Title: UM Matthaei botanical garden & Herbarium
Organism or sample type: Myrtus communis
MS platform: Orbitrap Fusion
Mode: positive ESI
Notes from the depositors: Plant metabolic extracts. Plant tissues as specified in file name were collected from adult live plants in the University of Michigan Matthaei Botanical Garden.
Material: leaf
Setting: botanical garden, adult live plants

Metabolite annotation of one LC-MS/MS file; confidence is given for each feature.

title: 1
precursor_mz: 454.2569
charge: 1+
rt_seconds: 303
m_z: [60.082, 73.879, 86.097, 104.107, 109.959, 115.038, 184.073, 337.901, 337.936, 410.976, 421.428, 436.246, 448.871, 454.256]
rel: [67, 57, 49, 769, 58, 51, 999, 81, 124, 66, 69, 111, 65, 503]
annotation: ["C3H10N+", null, "C5H12N+", "C5H14NO+", null, null, "C5H15NO4P+", null, null, null, null, "C20H39NO7P+ (loss of H2O)", null, "C20H41NO8P+ (precursor)"]
Likely formula C20H40NO8P ([M+H]+, ion C20H41NO8P+). Likely class: Glycerophospholipids. Confidence 0.92.

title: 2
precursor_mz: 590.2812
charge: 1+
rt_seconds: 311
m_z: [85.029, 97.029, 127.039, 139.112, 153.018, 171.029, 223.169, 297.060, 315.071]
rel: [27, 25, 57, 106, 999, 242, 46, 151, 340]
annotation: [null, null, "C6H7O3+", "C9H15O+", "C7H5O4+", "C7H7O5+", "C14H23O2+", "C13H13O8+", "C13H15O9+"]
Likely formula C27H40O13 ([M+NH4]+, ion C27H44NO13+). Confidence 0.98.

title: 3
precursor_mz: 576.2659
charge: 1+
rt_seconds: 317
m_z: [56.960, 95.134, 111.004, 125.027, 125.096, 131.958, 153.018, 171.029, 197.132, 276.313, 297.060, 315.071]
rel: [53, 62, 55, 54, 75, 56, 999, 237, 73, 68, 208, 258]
annotation: [null, null, null, null, "C8H13O+", null, "C7H5O4+", "C7H7O5+", null, null, "C13H13O8+", "C13H15O9+"]
Likely formula C26H38O13 ([M+NH4]+, ion C26H42NO13+). Confidence 0.92.
Chance of each structure for C26H38O13 [M+NH4]+: CC(C=CC1(O)C(C)(C)CC(O)CC1(C)O)OC1OC(COC(=O)c2cc(O)c(O)c(O)c2)C(O)C(O)C1O: 13%; something else: 87%

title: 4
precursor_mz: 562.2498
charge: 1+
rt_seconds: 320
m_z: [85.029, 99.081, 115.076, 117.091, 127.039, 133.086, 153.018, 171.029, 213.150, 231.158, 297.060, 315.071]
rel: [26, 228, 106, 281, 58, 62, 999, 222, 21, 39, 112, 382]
annotation: [null, "C6H11O+", "C6H11O2+", "C6H13O2+", "C6H7O3+", "C6H13O3+", "C7H5O4+", "C7H7O5+", null, null, "C13H13O8+", "C13H15O9+"]
Likely formula C25H36O13 ([M+NH4]+, ion C25H40NO13+). Confidence 0.98.

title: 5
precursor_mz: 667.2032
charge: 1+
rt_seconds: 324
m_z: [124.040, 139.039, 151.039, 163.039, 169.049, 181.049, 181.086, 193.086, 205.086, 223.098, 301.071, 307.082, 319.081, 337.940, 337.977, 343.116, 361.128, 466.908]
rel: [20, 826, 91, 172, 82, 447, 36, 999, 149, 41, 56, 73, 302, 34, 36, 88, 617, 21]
annotation: [null, "C7H7O3+", "C8H7O3+", "C9H7O3+", "C8H9O4+", "C9H9O4+", null, "C11H13O3+", "C12H13O3+", null, "C16H13O6+", "C15H15O7+", "C16H15O7+", null, null, null, "C19H21O7+", null]
Likely formula C34H34O14 ([M+H]+, ion C34H35O14+). Likely class: Flavonoids. Confidence 0.98.

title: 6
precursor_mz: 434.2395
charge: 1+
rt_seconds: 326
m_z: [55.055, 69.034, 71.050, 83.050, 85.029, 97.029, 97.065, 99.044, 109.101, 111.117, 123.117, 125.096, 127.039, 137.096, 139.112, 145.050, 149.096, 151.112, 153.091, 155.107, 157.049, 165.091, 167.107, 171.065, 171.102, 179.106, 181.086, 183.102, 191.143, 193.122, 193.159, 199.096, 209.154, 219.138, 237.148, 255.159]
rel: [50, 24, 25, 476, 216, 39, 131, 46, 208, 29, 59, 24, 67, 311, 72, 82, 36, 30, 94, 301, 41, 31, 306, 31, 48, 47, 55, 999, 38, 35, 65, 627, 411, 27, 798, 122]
annotation: ["C4H7+", null, null, "C5H7O+", "C4H5O2+", null, "C6H9O+", "C5H7O2+", "C8H13+", null, "C9H15+", null, "C6H7O3+", "C9H13O+", "C9H15O+", "C6H9O4+", null, null, "C9H13O2+", "C9H15O2+", "C7H9O4+", null, "C10H15O2+", null, "C9H15O3+", "C11H15O2+", "C10H13O3+", "C10H15O3+", null, null, "C13H21O+", "C10H15O4+", "C13H21O2+", null, "C14H21O3+", "C14H23O4+"]
Likely formula C20H32O9 ([M+NH4]+, ion C20H36NO9+). Confidence 0.93.

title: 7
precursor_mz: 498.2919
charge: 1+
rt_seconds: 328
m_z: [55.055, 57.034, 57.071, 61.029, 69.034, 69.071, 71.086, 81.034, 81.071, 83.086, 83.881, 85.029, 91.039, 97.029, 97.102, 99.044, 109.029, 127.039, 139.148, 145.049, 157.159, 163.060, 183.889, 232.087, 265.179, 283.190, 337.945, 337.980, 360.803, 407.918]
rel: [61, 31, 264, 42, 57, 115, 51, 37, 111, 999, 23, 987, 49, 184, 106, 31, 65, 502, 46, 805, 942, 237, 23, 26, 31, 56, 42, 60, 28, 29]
annotation: ["C4H7+", null, "C4H9+", "C2H5O2+", "C4H5O+", "C5H9+", "C5H11+", null, "C6H9+", "C6H11+", null, "C4H5O2+", "C3H7O3+", "C5H5O2+", "C7H13+", null, "C6H5O2+", "C6H7O3+", "C10H19+", "C6H9O4+", "C10H21O+", "C6H11O5+", null, null, null, null, null, null, null, null]
Likely formula C22H40O11 ([M+NH4]+, ion C22H44NO11+). Confidence 0.99.
Chance of each structure for C22H40O11 [M+NH4]+: CC(C)=CCCC(C)CCOC1OC(CO)C(OC2OC(CO)C(O)C(O)C2O)C(O)C1O: 8%; CC1CCC(C(C)C)C(OC2OC(CO)C(O)C(O)C2OC2OC(CO)C(O)C(O)C2O)C1: 4%; something else: 88%

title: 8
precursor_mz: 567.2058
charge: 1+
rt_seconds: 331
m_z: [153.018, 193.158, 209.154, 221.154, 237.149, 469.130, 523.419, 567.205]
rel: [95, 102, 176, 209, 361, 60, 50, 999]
annotation: ["C7H5O4+", "C13H21O+", "C13H21O2+", "C14H21O2+", "C14H21O3+", null, null, "C25H36NaO13+ (precursor)"]
Likely formula C25H36O13 ([M+Na]+, ion C25H36NaO13+). Another ion of the same compound would help confirm this. Confidence 0.92.

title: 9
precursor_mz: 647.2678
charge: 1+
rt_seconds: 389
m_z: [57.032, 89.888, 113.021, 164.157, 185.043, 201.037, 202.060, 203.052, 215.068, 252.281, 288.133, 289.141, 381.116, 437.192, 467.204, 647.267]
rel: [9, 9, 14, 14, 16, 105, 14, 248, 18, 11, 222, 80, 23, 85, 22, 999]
annotation: [null, null, "C3H6NaO3+", null, "C6H10NaO5+", "C6H10NaO6+", null, "C6H12NaO6+", "C11H12NaO3+", null, "C15H21NaO4+•", "C15H22NaO4+", "C16H22NaO9+", null, "C25H32NaO7+", "C31H44NaO13+ (precursor)"]
Likely formula C31H44O13 ([M+Na]+, ion C31H44NaO13+). Likely class: Phenols. Confidence 0.97.

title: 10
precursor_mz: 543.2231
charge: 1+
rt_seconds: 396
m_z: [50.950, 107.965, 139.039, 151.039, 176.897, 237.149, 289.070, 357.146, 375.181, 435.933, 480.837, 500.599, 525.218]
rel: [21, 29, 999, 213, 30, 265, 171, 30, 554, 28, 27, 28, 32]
annotation: [null, null, "C7H7O3+", "C8H7O3+", null, "C14H21O3+", "C15H13O6+", null, "C21H27O6+", null, null, null, null]
Composition C29H35O10+; not identified further. Confidence 0.93.
